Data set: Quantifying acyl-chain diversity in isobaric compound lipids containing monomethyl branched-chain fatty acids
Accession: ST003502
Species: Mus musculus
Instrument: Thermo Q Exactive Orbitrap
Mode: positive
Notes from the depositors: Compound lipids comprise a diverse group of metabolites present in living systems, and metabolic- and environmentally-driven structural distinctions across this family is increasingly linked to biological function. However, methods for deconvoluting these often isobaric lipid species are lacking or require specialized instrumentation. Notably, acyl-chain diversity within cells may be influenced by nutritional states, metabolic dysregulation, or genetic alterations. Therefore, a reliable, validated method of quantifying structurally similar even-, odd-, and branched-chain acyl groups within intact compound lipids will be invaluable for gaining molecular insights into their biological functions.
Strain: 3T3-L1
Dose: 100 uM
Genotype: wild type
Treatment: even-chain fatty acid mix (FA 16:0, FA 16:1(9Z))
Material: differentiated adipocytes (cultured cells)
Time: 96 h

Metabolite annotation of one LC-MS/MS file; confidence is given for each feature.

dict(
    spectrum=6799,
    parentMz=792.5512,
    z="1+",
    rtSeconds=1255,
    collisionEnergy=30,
    ms2=[(71.0854, 10, "C5H11+"), (78.1073, 7), (81.0698, 9, "C6H9+"), (85.1010, 9, "C6H13+"), (92.0110, 23, "C3H3NNaO+"), (95.0855, 11, "C7H11+"), (102.9730, 7), (120.9657, 89), (164.0077, 100, "C2H8NNaO4P+"), (176.9936, 8), (184.0734, 33), (185.0763, 16), (186.0773, 14), (234.0682, 8), (262.2526, 25, "C18H32N+"), (285.9547, 8), (285.9869, 8), (341.3018, 17), (651.5279, 90)]
)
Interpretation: The ion is C43H80NNaO8P+. Estimated probability 0.91.

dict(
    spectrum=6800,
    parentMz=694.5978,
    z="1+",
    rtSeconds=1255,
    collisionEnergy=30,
    ms2=[(57.0701, 5, "C4H9+"), (74.0963, 100), (92.0078, 4), (92.0134, 3), (102.1280, 7)]
)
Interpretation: Level 4: C42H80NO6+.

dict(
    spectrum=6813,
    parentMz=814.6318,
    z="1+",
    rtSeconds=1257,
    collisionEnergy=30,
    ms2=[(86.0961, 7, "C5H12N+"), (124.9994, 3), (184.0734, 100, "C5H15NO4P+"), (185.0763, 3)]
)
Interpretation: [M+H]+ of PC 38:2, C46H88NO8P (rule-based lipid annotation). Sum composition; the individual chains are not resolved.

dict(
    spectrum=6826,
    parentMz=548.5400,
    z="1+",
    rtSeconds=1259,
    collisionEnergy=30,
    ms2=[(102.1274, 3), (252.2685, 11, "C17H34N+"), (264.2671, 100, "C18H34N+"), (282.2783, 13, "C18H36NO+")]
)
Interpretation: ceramide; Cer 18:1;O2/18:0; C36H71NO3; [M+H-H2O]+. Double-bond positions are not determined.

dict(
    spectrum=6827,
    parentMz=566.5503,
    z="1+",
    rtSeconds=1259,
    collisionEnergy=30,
    ms2=[(82.0649, 2), (252.2685, 9, "C17H34N+"), (264.2670, 100, "C18H34N+"), (282.2780, 11, "C18H36NO+")]
)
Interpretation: Fragments are those of a ceramide. Mass fits Cer 18:1;O2/18:0, C36H71NO3, as [M+H]+.

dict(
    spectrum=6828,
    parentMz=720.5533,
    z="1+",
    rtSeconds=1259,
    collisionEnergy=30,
    ms2=[(54.0337, 5, "C3H4N+"), (57.0699, 28, "C4H9+"), (67.0542, 6, "C5H7+"), (69.0698, 5, "C5H9+"), (71.0852, 31, "C5H11+"), (81.0698, 12, "C6H9+"), (83.0854, 13, "C6H11+"), (85.1010, 20, "C6H13+"), (92.0076, 11), (95.0852, 20, "C7H11+"), (97.1009, 8, "C7H13+"), (100.1116, 13, "C6H14N+"), (109.1009, 13, "C8H13+"), (123.1164, 10, "C9H15+"), (184.0735, 17, "C5H15NO4P+"), (195.8524, 5), (282.2787, 8, "C18H36NO+"), (579.5330, 100, "C37H71O4+ (C2H8NO4P lost)")]
)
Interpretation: The ion is C39H79NO8P+. Likely class: Glycerophospholipids. Estimated probability 1.00.

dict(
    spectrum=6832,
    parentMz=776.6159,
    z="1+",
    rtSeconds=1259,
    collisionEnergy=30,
    ms2=[(86.0962, 6, "C5H12N+"), (124.9995, 3), (184.0727, 100, "C5H15NO4P+")]
)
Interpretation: Level 3: PC 35:0 | C43H86NO8P | [M+H]+. Sum composition; the individual chains are not resolved.

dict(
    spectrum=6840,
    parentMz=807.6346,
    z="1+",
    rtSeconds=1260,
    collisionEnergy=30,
    ms2=[(74.0963, 9, "C4H12N+"), (77.0736, 5), (79.0062, 5), (86.0962, 38, "C5H12N+"), (88.1117, 7, "C5H14N+"), (92.0115, 8), (133.1402, 5), (146.9812, 48, "C2H5NaO4P+"), (172.8728, 5), (192.2416, 6), (194.0325, 6), (244.2117, 5), (286.2396, 5), (406.7633, 6), (509.2477, 7), (550.6361, 6), (584.5602, 7), (624.5681, 100), (748.5645, 32), (807.6233, 7, "C45H89N2NaO6P+ (precursor)")]
)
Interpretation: [M+Na]+ of SM 40:2;O2, C45H89N2O6P. Estimated probability 0.96.

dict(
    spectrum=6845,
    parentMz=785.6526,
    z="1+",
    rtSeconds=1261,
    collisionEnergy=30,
    ms2=[(86.0961, 7, "C5H12N+"), (124.9994, 3), (184.0734, 100, "C5H15NO4P+")]
)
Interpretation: [M+H]+ of SM 40:2;O2, C45H89N2O6P (rule-based lipid annotation). Only the total of carbons and double bonds is known.

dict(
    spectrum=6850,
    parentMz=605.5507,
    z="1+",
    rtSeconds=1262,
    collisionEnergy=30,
    ms2=[(55.0543, 15, "C4H7+"), (57.0700, 77, "C4H9+"), (63.8966, 15), (67.0543, 52, "C5H7+"), (67.9572, 15), (69.0697, 59, "C5H9+"), (71.0854, 75, "C5H11+"), (81.0698, 59, "C6H9+"), (83.0854, 56, "C6H11+"), (85.1010, 30, "C6H13+"), (85.9364, 18), (92.0114, 24), (95.0853, 100, "C7H11+"), (97.1010, 54, "C7H13+"), (109.1008, 59, "C8H13+"), (121.1009, 35, "C9H13+"), (123.1169, 20, "C9H15+"), (135.1165, 19, "C10H15+"), (149.9127, 16), (195.9000, 20), (204.1739, 17), (214.8571, 18), (253.3036, 16), (265.2492, 20), (339.2919, 16), (423.6537, 17), (450.2502, 20), (469.3685, 18), (605.5479, 94, "C39H73O4+ (precursor)")]
)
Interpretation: C39H73O4+; most likely C39H74O5 as [M+H-H2O]+. No structure assigned. Likely class: Glycerolipids. Estimated probability 0.90.

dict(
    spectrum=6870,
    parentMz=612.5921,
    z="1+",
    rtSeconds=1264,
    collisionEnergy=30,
    ms2=[(57.0701, 3), (71.0853, 3), (83.0854, 3), (95.0850, 3), (109.1008, 2), (283.2617, 100, "C18H35O2+"), (311.2946, 24, "C20H39O2+"), (339.2534, 3), (341.2647, 2), (369.3006, 2), (612.5910, 8, "C38H78NO4+ (precursor)")]
)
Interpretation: Tentative composition C38H78NO4+.

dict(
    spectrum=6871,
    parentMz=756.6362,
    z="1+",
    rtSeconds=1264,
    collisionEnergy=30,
    ms2=[(57.0699, 3), (67.0543, 3), (71.0852, 2), (81.0698, 3), (85.1006, 2), (95.0856, 2), (109.1009, 2), (135.1166, 2), (252.2685, 9, "C17H34N+"), (264.2680, 100, "C18H34N+"), (282.2776, 10, "C18H36NO+"), (392.3223, 4), (393.3265, 2), (576.5714, 3)]
)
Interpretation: [M+H]+ of HexCer 18:1;O2/20:0, C44H85NO8 (rule-based lipid annotation). Double-bond positions are not determined.

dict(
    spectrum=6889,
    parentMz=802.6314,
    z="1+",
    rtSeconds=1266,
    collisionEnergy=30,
    ms2=[(86.0961, 6, "C5H12N+"), (92.0106, 3), (124.9995, 3), (184.0735, 100, "C5H15NO4P+")]
)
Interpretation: [M+H]+ of PC 37:1, C45H88NO8P (rule-based lipid annotation). Only the total of carbons and double bonds is known.

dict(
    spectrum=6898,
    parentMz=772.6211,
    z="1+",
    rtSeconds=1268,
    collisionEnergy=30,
    ms2=[(57.0700, 2), (67.0541, 3), (81.0695, 3), (83.0854, 2), (86.0961, 9, "C5H12N+"), (88.1124, 2), (92.0080, 3), (92.0127, 3), (95.0851, 3), (109.1013, 3), (125.0000, 3), (144.9286, 2), (184.0733, 100, "C5H15NO4P+"), (523.3846, 2), (578.1039, 2), (631.5608, 8)]
)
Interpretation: Lipid: PC O-36:2 (C44H86NO7P, [M+H]+).

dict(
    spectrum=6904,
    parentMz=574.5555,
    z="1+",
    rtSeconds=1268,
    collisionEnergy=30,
    ms2=[(82.8712, 2), (92.0107, 8), (249.2796, 3), (250.2520, 6, "C17H32N+"), (262.2244, 4), (262.2528, 100, "C18H32N+"), (280.2638, 13), (363.7824, 3), (418.0441, 3), (550.0240, 3)]
)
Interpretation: C38H72NO2+; most likely C38H73NO3 as [M+H-H2O]+. No structure assigned. Likely class: Fatty Acyls. Estimated probability 0.97.

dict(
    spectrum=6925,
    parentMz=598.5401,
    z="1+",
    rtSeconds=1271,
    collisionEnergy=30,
    ms2=[(55.0545, 7, "C4H7+"), (57.0337, 13, "C3H5O+"), (57.0700, 36, "C4H9+"), (67.0543, 19, "C5H7+"), (69.0699, 28, "C5H9+"), (71.0853, 29, "C5H11+"), (81.0696, 42, "C6H9+"), (83.0854, 37, "C6H11+"), (85.1011, 26, "C6H13+"), (92.0072, 9), (95.0855, 40, "C7H11+"), (97.1009, 16, "C7H13+"), (107.0855, 9, "C8H11+"), (109.1009, 33, "C8H13+"), (109.1083, 5), (111.1165, 8, "C8H15+"), (121.1009, 18, "C9H13+"), (123.1165, 9, "C9H15+"), (135.1165, 16, "C10H15+"), (149.1330, 7, "C11H17+"), (215.2381, 5), (225.2217, 6), (251.2364, 6, "C17H31O+"), (265.2496, 6), (299.2581, 100, "C18H35O3+"), (311.2632, 6), (313.2726, 73, "C19H37O3+"), (325.2731, 59, "C20H37O3+"), (339.2886, 88, "C21H39O3+"), (563.5007, 91, "C36H67O4+ (H2O + NH3 lost)")]
)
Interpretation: DG 33:1, C36H68O5, [M+NH4]+; diacylglycerol by its class-specific fragments. Sum composition; the individual chains are not resolved.

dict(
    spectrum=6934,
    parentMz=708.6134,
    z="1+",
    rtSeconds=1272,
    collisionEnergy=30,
    ms2=[(57.0699, 7, "C4H9+"), (74.0963, 100)]
)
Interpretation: The ion is best explained as C43H82NO6+.

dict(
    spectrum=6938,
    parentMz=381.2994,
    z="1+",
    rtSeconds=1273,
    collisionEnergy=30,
    ms2=[(55.0544, 17, "C4H7+"), (57.0700, 6, "C4H9+"), (67.0543, 24, "C5H7+"), (69.0698, 23, "C5H9+"), (71.0491, 100, "C4H7O+"), (71.0852, 7, "C5H11+"), (79.0538, 5, "C6H7+"), (81.0697, 35, "C6H9+"), (83.0854, 30, "C6H11+"), (92.0091, 15), (93.0698, 7, "C7H9+"), (95.0855, 35, "C7H11+"), (97.1011, 24, "C7H13+"), (107.0854, 10, "C8H11+"), (109.1009, 15, "C8H13+"), (111.1169, 8, "C8H15+"), (113.1044, 4), (121.1012, 23, "C9H13+"), (123.1164, 9, "C9H15+"), (135.1165, 21, "C10H15+"), (137.1331, 6, "C10H17+"), (149.1324, 8, "C11H17+"), (184.0346, 5), (213.8582, 5), (219.2109, 7, "C16H27+ (C7H14O4 lost)"), (237.2206, 9, "C16H29O+ (C7H12O3 lost)"), (381.2985, 42, "C23H41O4+ (precursor)")]
)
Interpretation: The ion is C23H41O4+. Possibly formed in the source. Estimated probability 0.99.
